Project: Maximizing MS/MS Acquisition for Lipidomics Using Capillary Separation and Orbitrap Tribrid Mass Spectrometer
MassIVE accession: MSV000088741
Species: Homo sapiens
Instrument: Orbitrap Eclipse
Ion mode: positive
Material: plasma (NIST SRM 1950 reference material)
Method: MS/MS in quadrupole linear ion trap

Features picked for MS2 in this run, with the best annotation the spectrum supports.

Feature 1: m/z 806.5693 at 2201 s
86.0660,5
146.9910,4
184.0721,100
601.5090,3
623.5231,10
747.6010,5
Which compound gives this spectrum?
Level 3: PC 38:6 | C46H80NO8P | [M+H]+. Sum composition; the individual chains are not resolved.
Fragment ions: 184.0721: C5H15NO4P+

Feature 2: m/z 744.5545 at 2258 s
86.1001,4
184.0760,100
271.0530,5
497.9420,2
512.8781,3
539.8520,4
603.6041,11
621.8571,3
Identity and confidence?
C41H79NO8P+; most likely C41H78NO8P as [M+H]+. No structure assigned. Class: Glycerophospholipids. Confidence 1.00.
Fragment ions: 184.0760: C12H10NO+

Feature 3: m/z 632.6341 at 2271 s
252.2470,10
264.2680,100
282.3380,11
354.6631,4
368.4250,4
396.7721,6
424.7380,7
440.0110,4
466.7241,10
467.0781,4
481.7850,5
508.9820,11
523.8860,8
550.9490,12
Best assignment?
Head-group and chain ions give ceramide: Cer 18:1;O2/24:0, C42H83NO3, [M+H-H2O]+.
Fragment ions: 368.4250: C25H54N+; 264.2680: C18H34N+

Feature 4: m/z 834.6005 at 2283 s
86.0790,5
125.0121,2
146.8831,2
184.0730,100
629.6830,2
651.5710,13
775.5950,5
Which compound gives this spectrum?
Fragments are those of a phosphatidylcholine. Mass fits PC 40:6, C48H84NO8P, as [M+H]+.
Fragment ions: 775.5950: C47H84O6P+ (loss of CHNO2); 651.5710: C44H75O3+; 184.0730: C5H15NO4P+

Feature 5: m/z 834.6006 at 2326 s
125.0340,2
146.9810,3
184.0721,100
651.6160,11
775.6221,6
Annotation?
C48H85NO8P+; most likely C48H84NO8P as [M+H]+. No structure assigned. Class: Glycerophospholipids. Confidence 0.91.
Fragment ions: 184.0721: C5H15NO4P+

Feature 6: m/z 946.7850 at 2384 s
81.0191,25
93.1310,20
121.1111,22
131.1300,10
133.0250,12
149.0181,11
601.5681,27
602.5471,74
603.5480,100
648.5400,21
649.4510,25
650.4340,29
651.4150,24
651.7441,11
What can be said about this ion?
The ion is C61H104NO6+. Class: Glycerolipids. Confidence 0.95.
Fragment ions: 603.5480: C43H71O+; 602.5471: C39H72NO3+; 601.5681: C44H73+

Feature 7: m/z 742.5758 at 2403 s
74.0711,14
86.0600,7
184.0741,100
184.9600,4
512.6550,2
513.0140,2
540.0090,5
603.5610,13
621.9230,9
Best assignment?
Level 3: PC O-34:3 | C42H80NO7P | [M+H]+.
Fragment ions: 86.0600: C4H8NO+

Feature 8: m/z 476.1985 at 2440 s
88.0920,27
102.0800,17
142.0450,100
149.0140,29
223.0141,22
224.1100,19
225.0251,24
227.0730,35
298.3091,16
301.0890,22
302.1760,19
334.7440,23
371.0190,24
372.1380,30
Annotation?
No annotation.

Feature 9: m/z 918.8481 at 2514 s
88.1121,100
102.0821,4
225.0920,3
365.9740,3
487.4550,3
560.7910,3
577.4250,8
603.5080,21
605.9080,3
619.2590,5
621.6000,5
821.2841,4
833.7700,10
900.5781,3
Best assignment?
The ion is C58H112NO6+. Class: Glycerolipids. Confidence 0.91.
Fragment ions: 833.7700: C57H101O3+ (loss of CH11NO3)

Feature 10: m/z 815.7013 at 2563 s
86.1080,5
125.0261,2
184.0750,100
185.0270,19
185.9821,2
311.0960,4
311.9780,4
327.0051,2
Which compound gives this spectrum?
C47H96N2O6P+; most likely C47H95N2O6P as [M+H]+. No structure assigned. Confidence 1.00.
Fragment ions: 184.0750: C12H10NO+

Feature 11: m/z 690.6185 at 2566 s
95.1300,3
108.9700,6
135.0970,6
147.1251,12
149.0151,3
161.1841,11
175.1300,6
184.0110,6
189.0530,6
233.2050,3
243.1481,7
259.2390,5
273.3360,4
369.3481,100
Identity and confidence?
cholesteryl ester; CE 20:4; C47H76O2; [M+NH4]+.

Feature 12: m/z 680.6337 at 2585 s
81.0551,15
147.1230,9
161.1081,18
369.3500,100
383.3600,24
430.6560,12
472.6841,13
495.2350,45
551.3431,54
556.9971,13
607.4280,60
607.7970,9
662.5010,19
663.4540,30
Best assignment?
Lipid: CE 19:2 (C46H78O2, [M+NH4]+).
Fragment ions: 369.3500: C27H45+

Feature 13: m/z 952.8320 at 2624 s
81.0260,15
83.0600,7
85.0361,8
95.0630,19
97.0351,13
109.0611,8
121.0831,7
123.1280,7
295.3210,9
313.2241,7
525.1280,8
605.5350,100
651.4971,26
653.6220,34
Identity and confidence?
The ion is C61H110NO6+. Class: Glycerolipids. Confidence 0.91.
Fragment ions: 653.6220: C45H81O2+; 605.5350: C38H71NO4+•

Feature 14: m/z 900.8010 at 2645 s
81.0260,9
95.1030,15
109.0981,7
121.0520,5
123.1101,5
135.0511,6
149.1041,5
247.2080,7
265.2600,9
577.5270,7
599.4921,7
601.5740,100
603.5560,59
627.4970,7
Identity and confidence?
The ion is C57H106NO6+. Class: Glycerolipids. Confidence 0.92.
Fragment ions: 601.5740: C37H77O5+

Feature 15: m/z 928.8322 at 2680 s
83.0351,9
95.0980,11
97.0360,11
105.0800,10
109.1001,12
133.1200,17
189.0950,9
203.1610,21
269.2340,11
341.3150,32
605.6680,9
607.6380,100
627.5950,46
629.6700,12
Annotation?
The ion is C59H110NO6+. Class: Glycerolipids. Confidence 0.96.
Fragment ions: 627.5950: C42H77NO2+•; 607.6380: C41H83O2+; 109.1001: C8H13+

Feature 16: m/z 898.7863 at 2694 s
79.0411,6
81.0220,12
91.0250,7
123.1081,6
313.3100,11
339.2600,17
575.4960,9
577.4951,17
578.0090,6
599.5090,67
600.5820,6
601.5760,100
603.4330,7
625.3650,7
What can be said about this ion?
The ion is C57H104NO6+. Class: Glycerolipids. Confidence 0.98.
Fragment ions: 601.5760: C37H77O5+; 313.3100: C20H41O2+

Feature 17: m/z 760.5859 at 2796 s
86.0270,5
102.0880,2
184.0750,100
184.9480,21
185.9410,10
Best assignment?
C42H83NO8P+; most likely C42H82NO8P as [M+H]+. No structure assigned. Class: Glycerophospholipids. Confidence 0.94.
Fragment ions: 184.9480: C2H2O8P+; 184.0750: C12H10NO+

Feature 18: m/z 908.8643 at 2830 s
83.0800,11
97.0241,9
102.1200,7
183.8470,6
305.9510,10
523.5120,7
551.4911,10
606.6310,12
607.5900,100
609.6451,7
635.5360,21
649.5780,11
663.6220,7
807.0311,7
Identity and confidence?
The ion is C57H114NO6+. Class: Glycerolipids. Confidence 0.95.

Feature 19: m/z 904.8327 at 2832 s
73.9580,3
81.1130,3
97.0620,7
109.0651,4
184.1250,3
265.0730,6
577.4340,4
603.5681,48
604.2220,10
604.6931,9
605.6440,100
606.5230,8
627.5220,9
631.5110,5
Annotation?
The ion is C57H110NO6+. Confidence 0.91.
Fragment ions: 603.5681: C40H75O3+

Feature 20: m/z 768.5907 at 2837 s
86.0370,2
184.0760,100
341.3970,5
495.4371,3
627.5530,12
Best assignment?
The ion is C44H83NO7P+. Class: Glycerophospholipids. Confidence 0.99.
Fragment ions: 184.0760: C12H10NO+

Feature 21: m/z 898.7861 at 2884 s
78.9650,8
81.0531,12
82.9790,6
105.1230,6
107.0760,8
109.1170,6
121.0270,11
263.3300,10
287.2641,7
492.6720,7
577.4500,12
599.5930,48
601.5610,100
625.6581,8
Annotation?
The ion is C57H104NO6+. Class: Glycerolipids. Confidence 0.94.

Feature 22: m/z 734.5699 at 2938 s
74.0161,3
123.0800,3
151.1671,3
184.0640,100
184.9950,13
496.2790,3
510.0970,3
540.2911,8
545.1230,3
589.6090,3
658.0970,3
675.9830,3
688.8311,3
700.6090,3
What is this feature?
The ion is C40H81NO8P+. Class: Glycerophospholipids. Confidence 0.94.

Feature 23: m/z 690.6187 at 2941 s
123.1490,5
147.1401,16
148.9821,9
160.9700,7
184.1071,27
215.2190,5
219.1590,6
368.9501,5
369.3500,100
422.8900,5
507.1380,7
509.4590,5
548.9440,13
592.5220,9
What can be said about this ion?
cholesteryl ester; CE 20:4; C47H76O2; [M+NH4]+.
Fragment ions: 369.3500: C27H45+

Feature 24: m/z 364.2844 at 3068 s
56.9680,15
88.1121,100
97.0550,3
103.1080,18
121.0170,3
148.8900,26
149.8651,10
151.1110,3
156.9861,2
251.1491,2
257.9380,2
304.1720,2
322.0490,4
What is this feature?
The ion is C22H38NO3+. Confidence 0.91.
Fragment ions: 88.1121: C5H14N+

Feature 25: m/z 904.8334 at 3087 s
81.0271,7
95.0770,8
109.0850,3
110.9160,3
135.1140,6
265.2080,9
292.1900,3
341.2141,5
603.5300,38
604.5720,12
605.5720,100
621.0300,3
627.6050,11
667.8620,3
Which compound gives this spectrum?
The ion is C57H110NO6+. Class: Glycerolipids. Confidence 0.91.
Fragment ions: 627.6050: C43H79O2+

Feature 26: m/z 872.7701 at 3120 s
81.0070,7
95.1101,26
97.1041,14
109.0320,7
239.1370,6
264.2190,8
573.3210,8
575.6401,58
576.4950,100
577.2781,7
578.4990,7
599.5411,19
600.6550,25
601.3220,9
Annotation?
The ion is C55H102NO6+. Confidence 0.94.
Fragment ions: 576.4950: C36H66NO4+

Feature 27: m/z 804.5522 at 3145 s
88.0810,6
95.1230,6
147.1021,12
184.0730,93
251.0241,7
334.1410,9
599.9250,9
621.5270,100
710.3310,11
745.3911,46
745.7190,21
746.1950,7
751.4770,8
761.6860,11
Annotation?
Lipid: PC 38:7 (C46H78NO8P, [M+H]+). Sum composition; the individual chains are not resolved.
Fragment ions: 334.1410: C14H25NO6P+; 184.0730: C5H15NO4P+; 147.1021: C7H15O3+

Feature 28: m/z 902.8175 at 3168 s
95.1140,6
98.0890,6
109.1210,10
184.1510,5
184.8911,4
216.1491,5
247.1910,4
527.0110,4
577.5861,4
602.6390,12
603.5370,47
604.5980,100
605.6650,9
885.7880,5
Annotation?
Lipid: TG 54:3 (C57H104O6, [M+NH4]+). Only the total of carbons and double bonds is known.
Fragment ions: 885.7880: C57H105O6+ (loss of NH3)

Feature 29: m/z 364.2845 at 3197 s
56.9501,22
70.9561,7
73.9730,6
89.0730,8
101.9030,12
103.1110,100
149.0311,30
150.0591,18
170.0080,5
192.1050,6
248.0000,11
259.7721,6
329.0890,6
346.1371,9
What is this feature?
The ion is C22H38NO3+. Confidence 0.94.
Fragment ions: 103.1110: C6H15O+

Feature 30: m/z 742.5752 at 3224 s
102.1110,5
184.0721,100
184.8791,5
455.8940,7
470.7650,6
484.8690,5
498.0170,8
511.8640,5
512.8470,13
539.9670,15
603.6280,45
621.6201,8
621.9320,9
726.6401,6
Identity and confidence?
Level 3: PC O-34:3 | C42H80NO7P | [M+H]+.
Fragment ions: 184.0721: C5H15NO4P+
